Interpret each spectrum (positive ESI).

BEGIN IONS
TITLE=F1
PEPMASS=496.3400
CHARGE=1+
57.071 5 C4H9+
60.081 15 C3H10N+
71.074 4
71.086 3
86.097 49 C5H12N+
87.100 2
98.984 3
104.107 93 C5H14NO+
105.110 5
125.000 27 C2H6O4P+
184.073 100 C5H15NO4P+
185.077 5
478.329 7 C24H49NO6P+ loss of H2O
496.339 33 C24H51NO7P+ precursor
END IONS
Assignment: lysophosphatidylcholine; LPC 16:0; C24H50NO7P; [M+H]+. Observed at 181 s.

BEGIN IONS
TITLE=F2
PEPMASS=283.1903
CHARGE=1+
55.055 57 C4H7+
57.071 100 C4H9+
67.055 70 C5H7+
69.070 79 C5H9+
71.086 49 C5H11+
79.055 49 C6H7+
81.070 93 C6H9+
83.086 65 C6H11+
91.055 50 C7H7+
93.070 59 C7H9+
95.086 89 C7H11+
107.086 42 C8H11+
109.101 60 C8H13+
240.232 51
END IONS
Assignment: The ion is C16H27O4+. Confidence 0.99. Observed at 165 s.

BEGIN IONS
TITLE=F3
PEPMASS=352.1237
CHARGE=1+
60.045 24 C2H6NO+
79.055 14
121.028 64 C7H5O2+
123.044 17 C7H7O2+
150.055 16 C8H8NO2+
151.039 20 C8H7O3+
167.034 26 C8H7O4+
179.034 28 C9H7O4+
196.060 22
197.045 25
214.071 17 C9H12NO5+
274.092 100 C11H16NO7+ loss of C2H6O3
316.102 22 C13H18NO8+ loss of 2 H2O
334.112 28
END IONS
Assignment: Level 3: related to the [M+H]+ ion of Aceneuramic acid, CC(=O)NC(C(O)CC(=O)C(=O)O)C(O)C(O)C(O)CO, with +C2H2O (+42.0106 Da). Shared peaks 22, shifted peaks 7. Ion C13H22NO10+, neutral C13H21NO10. The scaffold is a hypothesis. Observed at 139 s.

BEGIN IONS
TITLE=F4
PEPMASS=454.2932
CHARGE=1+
57.071 49 C4H9+
62.061 28 C2H8NO+
67.055 20 C5H7+
71.086 31 C5H11+
81.070 22 C6H9+
85.102 15 C6H13+
86.097 18 C5H12N+
87.045 16 C4H7O2+
89.060 15 C4H9O2+
95.086 26 C7H11+
109.101 14 C8H13+
184.073 34 C5H15NO4P+
313.273 100 C19H37O3+
314.277 21
END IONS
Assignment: The ion is C21H45NO7P+. Confidence 1.00. Observed at 183 s.

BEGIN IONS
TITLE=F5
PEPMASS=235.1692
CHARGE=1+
55.055 7 C4H7+
57.071 43 C4H9+
67.055 10 C5H7+
69.070 8 C5H9+
79.055 6 C6H7+
81.070 12 C6H9+
83.086 6 C6H11+
93.070 10 C7H9+
95.086 8 C7H11+
109.101 7 C8H13+
119.086 6 C9H11+
121.101 6 C9H13+
179.107 24 C11H15O2+ loss of C4H8
235.169 100 C15H23O2+ precursor
END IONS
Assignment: C15H23O2+; most likely C15H22O2 as [M+H]+. No structure assigned. Confidence 0.95. Observed at 176 s.
Chance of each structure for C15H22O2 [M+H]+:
3,5-Ditert-butyl-4-hydroxybenzaldehyde, CC(C)(C)c1cc(C=O)cc(C(C)(C)C)c1O (11%)
3,5-Di-tert-butylsalicylaldehyde, CC(C)(C)c1cc(C=O)c(O)c(C(C)(C)C)c1 (11%)
3,5-Di-tert-butylbenzoic acid, CC(C)(C)c1cc(C(=O)O)cc(C(C)(C)C)c1 (4%)
something else (74%)

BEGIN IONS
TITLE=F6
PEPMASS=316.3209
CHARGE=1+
57.071 14 C4H9+
67.055 1 C5H7+
70.066 13
71.086 8 C5H11+
81.070 1 C6H9+
85.102 4 C6H13+
88.076 21
91.055 2
102.092 1
106.087 27
151.039 3
179.034 5
298.311 1 C19H40NO+ loss of H2O
316.320 100 C19H42NO2+ precursor
END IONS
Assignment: The ion is C19H42NO2+. Confidence 1.00. Observed at 186 s.

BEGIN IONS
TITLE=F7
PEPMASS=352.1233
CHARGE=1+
57.071 3
85.029 100 C4H5O2+
95.086 2
121.029 5 C7H5O2+
153.158 3
167.034 3
179.034 2
274.092 8 C11H16NO7+ loss of C2H6O3
285.206 5
END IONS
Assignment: Tentative composition C13H22NO10+. Confidence 0.69. Observed at 161 s.

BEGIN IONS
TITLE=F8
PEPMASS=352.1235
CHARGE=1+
57.071 33 C4H9+
60.045 24 C2H6NO+
67.055 35 C5H7+
69.070 24 C5H9+
79.055 23 C6H7+
81.070 40 C6H9+
85.029 60 C4H5O2+
95.086 37 C7H11+
121.029 55 C7H5O2+
151.039 27 C8H7O3+
167.034 26 C8H7O4+
179.034 23 C9H7O4+
184.074 43 C9H12O4+•
274.092 100 C11H16NO7+ loss of C2H6O3
END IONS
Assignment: Formula only (level 4): ion C13H22NO10+; adduct uncertain. Observed at 193 s.

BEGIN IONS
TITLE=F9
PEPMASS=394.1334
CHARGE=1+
57.071 11 C4H9+
69.034 13 C4H5O+
71.086 8 C5H11+
81.070 7 C6H9+
86.097 8 C5H12N+
113.060 100 C6H9O2+
114.063 12
149.023 49 C8H5O3+
150.027 27
150.055 7 C8H8NO2+
151.039 7 C8H7O3+
179.034 13 C9H7O4+
184.073 11 C9H12O4+•
316.102 12
END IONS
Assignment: Tentative composition C15H24NO11+. Confidence 0.86. Observed at 160 s.

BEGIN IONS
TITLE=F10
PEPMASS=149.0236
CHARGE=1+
65.039 15 C5H5+ loss of C3O3
79.055 3
91.055 6
93.034 5 C6H5O+ loss of C2O2
93.070 4
105.034 4 C7H5O+ loss of CO2
105.070 5
107.086 3
121.028 29 C7H5O2+ loss of CO
121.040 9
122.032 3
123.964 4
124.015 3
149.023 100 C8H5O3+ precursor
END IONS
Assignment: The ion is C8H5O3+. Confidence 1.00. Observed at 156 s.

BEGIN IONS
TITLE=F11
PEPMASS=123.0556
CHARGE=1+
53.039 1 C4H5+ loss of C2H2N2O
67.055 1
78.034 1 C5H4N+ loss of CH3NO
79.055 1
80.050 18 C5H6N+ loss of HNCO
81.054 1
81.070 2
83.061 2
95.050 2
95.086 1
96.045 6 C5H6NO+ loss of HCN
106.029 2 C6H4NO+ loss of NH3
107.060 1
123.055 100 C6H7N2O+ precursor
END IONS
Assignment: Level 3: C6H6N2O | [M+H]+ | Nicotinamide or isomer | NC(=O)c1cccnc1 Could also be Isonicotinamide (NC(=O)c1ccncc1). Observed at 146 s.

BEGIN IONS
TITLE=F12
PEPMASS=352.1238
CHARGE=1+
60.045 23 C2H6NO+
81.070 17
95.049 17 C6H7O+
121.028 53 C7H5O2+
123.044 19 C7H7O2+
150.055 16 C8H8NO2+
151.039 25 C8H7O3+
167.034 24 C8H7O4+
179.034 21 C9H7O4+
196.060 15
197.045 21
274.091 100
334.113 25 C13H20NO9+ loss of H2O
350.234 26
END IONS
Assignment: Level 3: related to the [M+H]+ ion of Aceneuramic acid, CC(=O)NC(C(O)CC(=O)C(=O)O)C(O)C(O)C(O)CO, with +C2H2O (+42.0106 Da). 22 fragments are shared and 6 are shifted. That gives C13H21NO10 ([M+H]+). The link is tentative. Observed at 150 s.

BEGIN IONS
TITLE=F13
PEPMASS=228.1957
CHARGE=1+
55.055 32 C4H7+
57.071 24 C4H9+
67.055 52 C5H7+
69.071 33 C5H9+
81.070 61 C6H9+
83.086 43 C6H11+
93.070 22 C7H9+
95.086 100 C7H11+
97.102 21 C7H13+
109.101 49 C8H13+
116.952 18
118.968 21
175.148 35 C13H19+ loss of 2 H2O + NH3
193.159 27 C13H21O+ loss of H2O + NH3
END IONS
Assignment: The ion is C13H26NO2+. Confidence 1.00. Observed at 173 s.

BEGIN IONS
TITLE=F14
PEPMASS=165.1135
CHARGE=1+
59.061 11 C2H7N2+
81.070 9 C6H9+ loss of C2H4N4
83.061 48 C4H7N2+ loss of C4H6N2
83.930 9
105.034 10
107.061 28 C6H7N2+ loss of C2H6N2
120.081 32
122.072 13 C6H8N3+ loss of C2H5N
124.087 100 C6H10N3+ loss of C2H3N
125.082 22 C5H9N4+ loss of C3H4
142.967 31
148.087 38 C8H10N3+ loss of NH3
163.098 20
165.114 53 C8H13N4+ precursor
END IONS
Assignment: The ion is C8H13N4+. Confidence 0.99. Observed at 195 s.

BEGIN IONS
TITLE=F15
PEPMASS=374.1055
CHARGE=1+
60.045 5 C2H6NO+
70.065 5 C4H8N+
89.060 6 C4H9O2+
165.953 5
178.049 6 C7H9NNaO3+
179.033 6 C7H8NaO4+
182.045 5 C8H8NO4+
196.061 6 C9H10NO4+
296.073 17
313.709 6
314.083 18
356.095 61 C13H19NNaO9+ loss of H2O
357.101 5
374.105 100 C13H21NNaO10+ precursor
END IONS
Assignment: C13H21NNaO10+; most likely C13H21NO10 as [M+Na]+. No structure assigned. Confidence 0.93. Observed at 125 s.
Chance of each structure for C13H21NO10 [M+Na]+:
N-Acetyl-9-O-acetylneuraminic acid, CC(=O)NC1C(O)CC(O)(C(=O)O)OC1C(O)C(O)COC(C)=O (21%)
CC(=O)NC1C(OC(C)=O)CC(O)(C(=O)O)OC1C(O)C(O)CO (18%)
7-O-Acetyl-N-acetylneuraminic acid, CC(=O)NC1C(O)CC(O)(C(=O)O)OC1C(OC(C)=O)C(O)CO (11%)
CC(=O)N(C(C)=O)C1C(O)CC(O)(C(=O)O)OC1C(O)C(O)CO (4%)
something else (46%)

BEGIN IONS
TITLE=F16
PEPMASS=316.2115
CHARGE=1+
67.055 10 C5H7+
84.081 13 C5H10N+
84.960 13
85.065 10 C5H9O+
99.045 15 C5H7O2+
102.092 42 C5H12NO+
115.039 17 C5H7O3+
159.065 22 C7H11O4+
176.092 14 C7H14NO4+
179.033 12
216.123 48 C10H18NO4+
281.860 15
293.860 14
316.211 100 C16H30NO5+ precursor
END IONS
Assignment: C16H30NO5+; most likely C16H29NO5 as [M+H]+. No structure assigned. Confidence 0.93. Observed at 119 s.
Chance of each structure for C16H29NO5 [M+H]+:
COC(=O)CCC(=O)OCCN1C(C)(C)CC(O)CC1(C)C (44%)
C=C(CC(=O)OC)OOCCN1C(C)(C)CC(O)CC1(C)C (23%)
COC(=O)CCC(=O)OCCN1C(C)(C)CCC(O)C1(C)C (4%)
something else (29%)

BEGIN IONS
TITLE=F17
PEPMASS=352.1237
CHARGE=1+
60.045 24 C2H6NO+
84.045 12 C4H6NO+
95.050 15 C6H7O+
112.039 13 C5H6NO2+
121.028 59 C7H5O2+
150.055 13 C8H8NO2+
151.039 25 C8H7O3+
167.034 23 C8H7O4+
179.034 27 C9H7O4+
196.060 15
197.045 17
214.071 13 C9H12NO5+
274.092 100 C11H16NO7+ loss of C2H6O3
334.111 29
END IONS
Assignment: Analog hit: Aceneuramic acid | CC(=O)NC(C(O)CC(=O)C(=O)O)C(O)C(O)C(O)CO | [M+H]+ | delta +42.0106 | +C2H2O. (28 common, 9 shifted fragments) Ion C13H22NO10+, neutral C13H21NO10. Treat the relationship as a lead only. Observed at 117 s.

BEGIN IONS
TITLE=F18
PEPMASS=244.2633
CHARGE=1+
55.055 1 C4H7+
57.071 18 C4H9+
58.074 1
62.061 18 C2H8NO+
67.055 1 C5H7+
69.070 1 C5H9+
71.086 11 C5H11+
81.070 1 C6H9+
85.102 4 C6H13+
92.053 1
95.086 1 C7H11+
226.180 3
226.253 2 C15H32N+ loss of H2O
244.263 100 C15H34NO+ precursor
END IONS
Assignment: C15H34NO+; most likely C15H33NO as [M+H]+. No structure assigned. Confidence 0.97. Observed at 191 s.
Chance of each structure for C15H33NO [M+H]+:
2-(tridecan-2-ylamino)ethanol, CCCCCCCCCCCC(C)NCCO (15%)
something else (85%)

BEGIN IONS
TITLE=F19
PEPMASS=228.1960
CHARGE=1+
55.055 38 C4H7+
57.071 30 C4H9+
60.045 20
67.055 58 C5H7+
69.070 33 C5H9+
81.070 54 C6H9+
83.086 39 C6H11+
93.070 21 C7H9+
95.086 100 C7H11+
97.102 22 C7H13+
109.101 46 C8H13+
118.968 20
175.148 38 C13H19+ loss of 2 H2O + NH3
193.159 24 C13H21O+ loss of H2O + NH3
END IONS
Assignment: The ion is C13H26NO2+. Confidence 1.00. Observed at 184 s.

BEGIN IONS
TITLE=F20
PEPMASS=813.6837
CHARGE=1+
60.081 6 C3H10N+
71.074 3
86.097 29 C5H12N+
98.984 3
104.107 2
125.000 20 C2H6O4P+
184.073 100 C5H15NO4P+
185.077 5
END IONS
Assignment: SM 42:2;O2, C47H93N2O6P, [M+H]+; sphingomyelin by its class-specific fragments. Only the total of carbons and double bonds is known. Observed at 195 s.

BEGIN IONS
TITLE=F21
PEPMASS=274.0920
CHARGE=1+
57.071 34 C4H9+
60.045 27 C2H6NO+
62.061 13 C2H8NO+
67.055 18 C5H7+
79.055 15 C6H7+
90.055 31 C3H8NO2+
121.029 100 C7H5O2+
150.055 16 C8H8NO2+
151.039 25 C8H7O3+
167.034 38 C8H7O4+
179.034 21 C9H7O4+ loss of C2H9NO3
197.044 38 C9H9O5+ loss of C2H7NO2
272.294 71
274.092 50 C11H16NO7+ precursor
END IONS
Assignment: The ion is C11H16NO7+. May be an in-source fragment. Confidence 1.00. Observed at 174 s.

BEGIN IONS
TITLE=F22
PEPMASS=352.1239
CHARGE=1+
60.045 22 C2H6NO+
85.029 22 C4H5O2+
112.039 13 C5H6NO2+
121.029 61 C7H5O2+
123.044 14 C7H7O2+
150.055 12 C8H8NO2+
151.039 19 C8H7O3+
167.034 27 C8H7O4+
179.034 23 C9H7O4+
196.061 14
197.045 23
274.092 100 C11H16NO7+ loss of C2H6O3
275.095 16
334.113 21 C13H20NO9+ loss of H2O
END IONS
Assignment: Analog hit: Aceneuramic acid | CC(=O)NC(C(O)CC(=O)C(=O)O)C(O)C(O)C(O)CO | [M+H]+ | delta +42.0106 | +C2H2O. (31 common, 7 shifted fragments) Ion C13H22NO10+, neutral C13H21NO10. Most simply an acetyl group added, position undetermined. Treat the relationship as a lead only. Observed at 182 s.

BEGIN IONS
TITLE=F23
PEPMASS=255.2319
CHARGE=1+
55.055 61 C4H7+
57.071 71 C4H9+
67.055 68 C5H7+
69.071 87 C5H9+
79.055 38 C6H7+
81.070 95 C6H9+
83.086 64 C6H11+
93.070 56 C7H9+
95.086 100 C7H11+
97.102 46 C7H13+
107.086 48 C8H11+
109.101 44 C8H13+
121.101 38 C9H13+
140.068 39
END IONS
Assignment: The ion is C16H31O2+. Confidence 1.00. Observed at 151 s.

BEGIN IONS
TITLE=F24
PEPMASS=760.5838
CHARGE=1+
60.081 6 C3H10N+
71.074 3
86.097 28 C5H12N+
98.984 3
104.107 2
125.000 20 C2H6O4P+
184.073 100 C5H15NO4P+
185.077 5
END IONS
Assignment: Lipid: PC 34:1 (C42H82NO8P, [M+H]+). Sum composition; the individual chains are not resolved. Observed at 194 s.

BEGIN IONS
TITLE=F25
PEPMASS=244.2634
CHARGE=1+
55.055 4 C4H7+
57.071 22 C4H9+
62.061 18 C2H8NO+
67.055 6 C5H7+
69.070 4 C5H9+
71.086 10 C5H11+
81.070 8 C6H9+
85.101 5 C6H13+
91.054 4
93.070 5
95.086 7 C7H11+
105.070 5
226.179 12
244.263 100 C15H34NO+ precursor
END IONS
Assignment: C15H34NO+; most likely C15H33NO as [M+H]+. No structure assigned. Confidence 0.92. Observed at 180 s.
Chance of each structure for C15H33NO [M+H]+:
2-(tridecan-2-ylamino)ethanol, CCCCCCCCCCCC(C)NCCO (22%)
something else (78%)

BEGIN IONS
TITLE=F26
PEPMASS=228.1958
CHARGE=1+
55.055 42 C4H7+
57.071 18 C4H9+
67.055 52 C5H7+
69.071 29 C5H9+
81.070 56 C6H9+
83.086 32 C6H11+
93.070 21 C7H9+
95.086 100 C7H11+
97.101 25 C7H13+
109.101 46 C8H13+
124.087 16
175.148 42 C13H19+ loss of 2 H2O + NH3
193.159 19 C13H21O+ loss of H2O + NH3
228.197 13 C13H26NO2+ precursor
END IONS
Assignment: The ion is C13H26NO2+. Confidence 1.00. Observed at 195 s.

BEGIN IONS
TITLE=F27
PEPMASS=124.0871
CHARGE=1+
78.034 1 C5H4N+ loss of CH6N2
79.055 1
80.050 17 C5H6N+ loss of CH4N2
81.070 2
83.061 9 C4H7N2+ loss of C2H3N
84.045 3
84.056 2 C3H6N3+ loss of C3H4
95.049 2
96.045 7
106.029 2
107.061 4 C6H7N2+ loss of NH3
108.012 1
122.071 2
124.087 100 C6H10N3+ precursor
END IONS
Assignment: The ion is C6H10N3+. Confidence 1.00. Observed at 187 s.

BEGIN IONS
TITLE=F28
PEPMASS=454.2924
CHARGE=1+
57.071 87 C4H9+
67.055 44 C5H7+
71.086 41 C5H11+
81.071 33 C6H9+
85.102 35 C6H13+
86.097 30 C5H12N+
87.045 37 C4H7O2+
89.060 58 C4H9O2+
95.086 34 C7H11+
133.086 20 C6H13O3+
184.073 55 C5H15NO4P+
239.149 24
313.273 100 C19H37O3+
314.276 24
END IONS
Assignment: The ion is C21H45NO7P+. Confidence 1.00. Observed at 195 s.

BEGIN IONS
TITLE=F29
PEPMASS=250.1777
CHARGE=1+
59.050 9 C3H7O+
67.055 7 C5H7+
69.071 4 C5H9+
79.055 4 C6H7+
81.070 8 C6H9+
91.055 5 C7H7+
93.070 5 C7H9+
95.086 6 C7H11+
105.070 4 C8H9+
107.086 5 C8H11+
119.086 5 C9H11+
124.087 4
248.162 4
250.177 100 C13H25NNaO2+ precursor
END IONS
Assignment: The ion is C13H25NNaO2+. This ion alone may not settle the call. Confidence 0.97. Observed at 155 s.

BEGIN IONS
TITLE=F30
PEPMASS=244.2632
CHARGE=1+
55.055 1
57.071 26 C4H9+
58.074 1
62.061 23 C2H8NO+
69.070 1
71.086 15 C5H11+
72.089 1
85.102 7 C6H13+
226.180 1
244.263 100 C15H34NO+ precursor
END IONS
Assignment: The ion is C15H34NO+. Confidence 1.00. Observed at 159 s.

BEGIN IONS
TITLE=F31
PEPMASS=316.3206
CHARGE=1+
57.071 19 C4H9+
58.074 1
70.066 13
71.086 10 C5H11+
85.102 5 C6H13+
88.076 23
89.079 1
106.087 34
107.090 1
316.320 100 C19H42NO2+ precursor
END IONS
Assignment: The ion is C19H42NO2+. Confidence 1.00. Observed at 165 s.

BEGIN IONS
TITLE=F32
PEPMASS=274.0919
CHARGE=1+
58.066 41 C3H8N+
60.045 27 C2H6NO+
67.055 18 C5H7+
69.937 16
81.070 16 C6H9+
84.960 40
97.065 17 C6H9O+
121.029 100 C7H5O2+
167.034 44 C8H7O4+
179.033 14
197.044 28
208.883 14
272.185 31
274.092 55 C11H16NO7+ precursor
END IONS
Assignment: The ion is C11H16NO7+. Confidence 1.00. Observed at 128 s.

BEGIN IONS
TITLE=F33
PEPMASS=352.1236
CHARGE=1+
60.045 25 C2H6NO+
67.055 17 C5H7+
81.070 18
85.029 43 C4H5O2+
95.050 16 C6H7O+
95.086 15
121.029 55 C7H5O2+
123.044 16 C7H7O2+
151.039 23 C8H7O3+
167.034 28 C8H7O4+
179.034 31 C9H7O4+
197.045 22
274.092 100 C11H16NO7+ loss of C2H6O3
334.112 23
END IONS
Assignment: Level 3: related to the [M+H]+ ion of Aceneuramic acid, CC(=O)NC(C(O)CC(=O)C(=O)O)C(O)C(O)C(O)CO, with +C2H2O (+42.0106 Da). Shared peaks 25, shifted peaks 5. Formula C13H21NO10, [M+H]+. The link is tentative. Observed at 172 s.

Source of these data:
Source: Mus musculus
Acquired on: Q Exactive
Preparation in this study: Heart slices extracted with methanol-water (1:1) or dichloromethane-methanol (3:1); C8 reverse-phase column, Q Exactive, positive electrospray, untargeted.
Latitude and longitude as deposited: 35.19 N, 97.44 W
Extract: methanol-water (1:1)
Material: heart slices
Method: C8 column, positive mode, Q Exactive
Dataset: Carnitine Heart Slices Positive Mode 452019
